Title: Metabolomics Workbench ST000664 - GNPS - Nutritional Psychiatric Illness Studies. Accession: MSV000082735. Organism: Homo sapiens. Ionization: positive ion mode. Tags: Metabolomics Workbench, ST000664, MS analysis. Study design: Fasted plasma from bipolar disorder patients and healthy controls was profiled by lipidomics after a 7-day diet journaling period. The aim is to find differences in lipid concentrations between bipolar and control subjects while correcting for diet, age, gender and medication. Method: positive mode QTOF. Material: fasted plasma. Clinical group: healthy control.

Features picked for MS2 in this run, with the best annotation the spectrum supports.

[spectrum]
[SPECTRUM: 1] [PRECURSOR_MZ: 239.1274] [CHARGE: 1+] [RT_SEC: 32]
mz=59.0519 int=154
mz=77.0397 int=116 [C6H5+]
mz=105.0343 int=668 [C7H5O+]
mz=117.0932 int=33
mz=163.0762 int=999 [C10H11O2+ (loss of C3H8O2)]
mz=239.1307 int=81 [C13H19O4+ precursor]
Interpretation: Ion C13H19O4+, likely [M+H]+ of C13H18O4; structure open. Class: Benzene and substituted derivatives. Confidence 0.97.
Chance of each structure for C13H18O4 [M+H]+: 1-(2-hydroxypropoxy)propan-2-yl benzoate, CC(O)COCC(C)OC(=O)c1ccccc1, p=0.30; 3-(3-hydroxypropoxy)propyl benzoate, O=C(OCCCOCCCO)c1ccccc1, p=0.12; 2-(2-hydroxypropoxy)propyl benzoate, CC(O)COC(C)COC(=O)c1ccccc1, p=0.06; 1-(1-hydroxypropan-2-yloxy)propan-2-yl benzoate, CC(CO)OCC(C)OC(=O)c1ccccc1, p=0.06; 2-(1-hydroxypropan-2-yloxy)propyl benzoate, CC(CO)OC(C)COC(=O)c1ccccc1, p=0.03; other, p=0.43

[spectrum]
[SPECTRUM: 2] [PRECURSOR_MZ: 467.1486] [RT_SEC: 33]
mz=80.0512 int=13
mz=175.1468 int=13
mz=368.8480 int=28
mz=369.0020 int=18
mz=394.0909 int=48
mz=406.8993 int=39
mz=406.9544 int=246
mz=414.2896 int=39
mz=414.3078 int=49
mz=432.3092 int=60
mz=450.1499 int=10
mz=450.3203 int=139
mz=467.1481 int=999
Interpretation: No confident match or formula.

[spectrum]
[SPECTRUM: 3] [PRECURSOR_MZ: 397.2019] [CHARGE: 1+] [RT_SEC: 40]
mz=91.0529 int=25
mz=107.0841 int=23
mz=111.0454 int=37 [C6H7O2+]
mz=117.0698 int=29
mz=119.0865 int=879 [C9H11+]
mz=133.0674 int=53
mz=149.0240 int=35
mz=156.0928 int=27
mz=181.0975 int=44
mz=263.1294 int=56 [C15H19O4+]
mz=267.1226 int=22
mz=275.1914 int=22
mz=380.3114 int=34
mz=397.2026 int=999 [C24H29O5+ precursor]
Interpretation: The ion is C24H29O5+. Confidence 0.96.
Chance of each structure for C24H30O6 [M+H-H2O]+: Dimethyldibenzylidene sorbitol, Cc1ccc(C2OC3COC(c4ccc(C)c(C)c4)OC3C(C(O)CO)O2)cc1C, p=0.21; Cc1ccc(C)c(C2OC3COC(c4cc(C)ccc4C)OC3C(C(O)CO)O2)c1, p=0.07; other, p=0.72

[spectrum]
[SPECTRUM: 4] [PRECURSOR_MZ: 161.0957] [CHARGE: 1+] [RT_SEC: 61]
mz=77.0387 int=42 [C6H5+ (loss of C5H8O)]
mz=91.0542 int=68 [C7H7+ (loss of C4H6O)]
mz=103.0557 int=57
mz=105.0708 int=135 [C8H9+ (loss of C3H4O)]
mz=115.0556 int=48
mz=117.0685 int=39
mz=121.0648 int=129 [C8H9O+ (loss of C3H4)]
mz=127.0534 int=73 [C10H7+ (loss of CH6O)]
mz=128.0611 int=57 [C10H8+•]
mz=131.0484 int=155 [C9H7O+ (loss of C2H6)]
mz=133.1017 int=97 [C10H13+ (loss of CO)]
mz=145.0678 int=127
mz=146.0722 int=246 [C10H10O+•]
mz=161.0957 int=999 [C11H13O+ precursor]
Interpretation: The ion is C11H13O+. Confidence 1.00.

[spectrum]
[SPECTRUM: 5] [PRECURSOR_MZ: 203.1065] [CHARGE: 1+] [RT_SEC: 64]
mz=82.9985 int=492
mz=101.0089 int=534
mz=105.0710 int=87 [C8H9+ (loss of C5H6O2)]
mz=121.0662 int=89 [C8H9O+ (loss of C5H6O)]
mz=131.0483 int=129 [C9H7O+ (loss of C4H8O)]
mz=133.1021 int=113 [C10H13+ (loss of C3H2O2)]
mz=143.0186 int=127
mz=143.0564 int=315
mz=145.0658 int=150 [C10H9O+ (loss of C3H6O)]
mz=146.0731 int=178 [C10H10O+•]
mz=161.0672 int=67
mz=161.0956 int=999 [C11H13O+ (loss of C2H2O)]
mz=185.0930 int=77
mz=203.1078 int=259 [C13H15O2+ precursor]
Interpretation: The ion is C13H15O2+. This ion alone may not settle the call. Confidence 0.98.

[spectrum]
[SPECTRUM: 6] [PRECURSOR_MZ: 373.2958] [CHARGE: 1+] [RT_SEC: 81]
mz=97.1010 int=23
mz=133.1009 int=23
mz=235.2439 int=25
mz=245.2313 int=31
mz=253.2537 int=51 [C17H33O+]
mz=263.2390 int=56 [C18H31O+]
mz=281.2462 int=171 [C18H33O2+ (loss of C3H8O3)]
mz=299.2604 int=56 [C18H35O3+ (loss of C3H6O2)]
mz=355.2863 int=999 [C21H39O4+ (loss of H2O)]
mz=356.1193 int=27
Interpretation: The ion is C21H41O5+. Confidence 1.00.

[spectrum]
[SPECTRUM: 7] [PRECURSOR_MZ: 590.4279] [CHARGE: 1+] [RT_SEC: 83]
mz=89.0604 int=26
mz=121.0655 int=12
mz=133.0864 int=47
mz=165.0911 int=16 [C10H13O2+]
mz=177.1124 int=30
mz=209.1160 int=10
mz=247.2047 int=41 [C17H27O+]
mz=291.2328 int=101 [C19H31O2+]
mz=335.2594 int=21
mz=447.2616 int=58 [C22H39O9+]
mz=529.3740 int=11
mz=531.2503 int=42
mz=573.3993 int=353 [C31H57O9+ (loss of NH3)]
mz=590.4266 int=999 [C31H60NO9+ precursor]
Interpretation: Ion C31H60NO9+, likely [M+NH4]+ of C31H56O9; structure open. Class: Phenol ethers. Confidence 0.95.
Chance of each structure for C31H56O9 [M+NH4]+: CCCCCCCCCc1ccc(OCCOCCOCCOCCOCCOCCOCCOCCO)cc1, p=0.43; CCCCCCC(C)(C)c1ccc(OCCOCCOCCOCCOCCOCCOCCOCCO)cc1, p=0.11; CCCCC(CCCC)c1ccc(OCCOCCOCCOCCOCCOCCOCCOCCO)cc1, p=0.04; CCC(C)CCC(CC)c1ccc(OCCOCCOCCOCCOCCOCCOCCOCCO)cc1, p=0.04; other, p=0.38

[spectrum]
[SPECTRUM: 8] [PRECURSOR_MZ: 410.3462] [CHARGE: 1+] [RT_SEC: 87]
mz=89.0610 int=152
mz=133.0861 int=263
mz=149.0227 int=779
mz=167.0353 int=99
mz=177.1127 int=102
mz=239.1492 int=999 [C10H23O6+]
mz=261.1492 int=110
mz=333.2694 int=120
mz=357.2813 int=107
mz=375.2770 int=74
mz=375.2965 int=102
mz=393.2278 int=288
mz=393.3230 int=682 [C21H45O6+ (loss of NH3)]
mz=410.3482 int=721 [C21H48NO6+ precursor]
Interpretation: Ion C21H48NO6+, likely [M+NH4]+ of C21H44O6; structure open. Confidence 0.96.
Chance of each structure for C21H44O6 [M+NH4]+: 2-[2-[2-[2-(2-undecoxyethoxy)ethoxy]ethoxy]ethoxy]ethanol, CCCCCCCCCCCOCCOCCOCCOCCOCCO, p=0.38; CCCCCCC(C)CCCOCCOCCOCCOCCOCCO, p=0.10; CCCCCCCC(C)CCOCCOCCOCCOCCOCCO, p=0.10; CC(C)CCCCCCCCOCCOCCOCCOCCOCCO, p=0.04; CCCCC(CC)CCCCOCCOCCOCCOCCOCCO, p=0.03; other, p=0.35

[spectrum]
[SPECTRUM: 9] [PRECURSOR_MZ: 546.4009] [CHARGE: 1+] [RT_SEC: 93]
mz=89.0607 int=36
mz=121.0651 int=31 [C8H9O+]
mz=133.0863 int=72
mz=165.0908 int=39 [C10H13O2+]
mz=177.1116 int=50
mz=184.0731 int=109 [C9H12O4+•]
mz=209.1176 int=27 [C12H17O3+]
mz=247.2055 int=73 [C17H27O+]
mz=291.2320 int=130 [C19H31O2+]
mz=335.2587 int=39
mz=403.2341 int=154 [C20H35O8+]
mz=528.3447 int=27
mz=529.3751 int=586 [C29H53O8+ (loss of NH3)]
mz=546.3984 int=999 [C29H56NO8+ precursor]
Interpretation: Ion C29H56NO8+, likely [M+NH4]+ of C29H52O8; structure open. Class: Benzene and substituted derivatives. Confidence 0.99.
Chance of each structure for C29H52O8 [M+NH4]+: CCCCCCC(C)(C)c1ccc(OCCOCCOCCOCCOCCOCCOCCO)cc1, p=0.31; CCCCCCCCCc1ccc(OCCOCCOCCOCCOCCOCCOCCO)cc1, p=0.15; CCC(C)CCC(CC)c1ccc(OCCOCCOCCOCCOCCOCCOCCO)cc1, p=0.05; CC(C)CCCCCCc1ccc(OCCOCCOCCOCCOCCOCCOCCO)cc1, p=0.04; other, p=0.45

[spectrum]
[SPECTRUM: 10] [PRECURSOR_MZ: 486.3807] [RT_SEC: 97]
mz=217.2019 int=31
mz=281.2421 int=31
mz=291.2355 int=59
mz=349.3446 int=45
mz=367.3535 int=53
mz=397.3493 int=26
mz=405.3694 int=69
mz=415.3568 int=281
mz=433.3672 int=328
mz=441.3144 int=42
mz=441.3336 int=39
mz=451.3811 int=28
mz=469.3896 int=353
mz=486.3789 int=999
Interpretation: No confident match or formula.

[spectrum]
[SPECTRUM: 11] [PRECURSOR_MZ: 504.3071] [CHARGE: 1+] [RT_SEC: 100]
mz=122.0672 int=30
mz=289.2544 int=15
mz=293.2346 int=15
mz=332.2951 int=34 [C22H38NO+]
mz=360.2111 int=59
mz=361.2130 int=55 [C18H34O5P+]
mz=363.2886 int=395 [C23H39O3+]
mz=445.2388 int=15
mz=445.2955 int=16
mz=486.2987 int=167 [C25H45NO6P+ (loss of H2O)]
mz=486.3403 int=45
mz=487.3554 int=204
mz=487.3892 int=24
mz=504.3080 int=999 [C25H47NO7P+ precursor]
Interpretation: lysophosphatidylethanolamine; LPE 20:3; C25H46NO7P; [M+H]+.

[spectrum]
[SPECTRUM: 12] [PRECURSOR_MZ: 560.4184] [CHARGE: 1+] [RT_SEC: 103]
mz=89.0606 int=21
mz=121.0651 int=25 [C8H9O+]
mz=133.0862 int=45
mz=165.0912 int=31 [C10H13O2+]
mz=177.1116 int=30
mz=209.1152 int=23
mz=261.2208 int=34 [C18H29O+]
mz=305.2486 int=92 [C20H33O2+]
mz=315.1813 int=17 [C16H27O6+]
mz=359.2029 int=24
mz=403.2325 int=89 [C20H35O8+]
mz=501.2403 int=41
mz=543.3889 int=394 [C30H55O8+ (loss of NH3)]
mz=560.4155 int=999 [C30H58NO8+ precursor]
Interpretation: Ion C30H58NO8+, likely [M+NH4]+ of C30H54O8; structure open. Confidence 0.95.
Chance of each structure for C30H54O8 [M+NH4]+: CCCCCCCCCCc1ccc(OCCOCCOCCOCCOCCOCCOCCO)cc1 (in silico), p=0.11; CCCCCCCC(C)(C)c1ccc(OCCOCCOCCOCCOCCOCCOCCO)cc1 (in silico), p=0.04; other, p=0.85
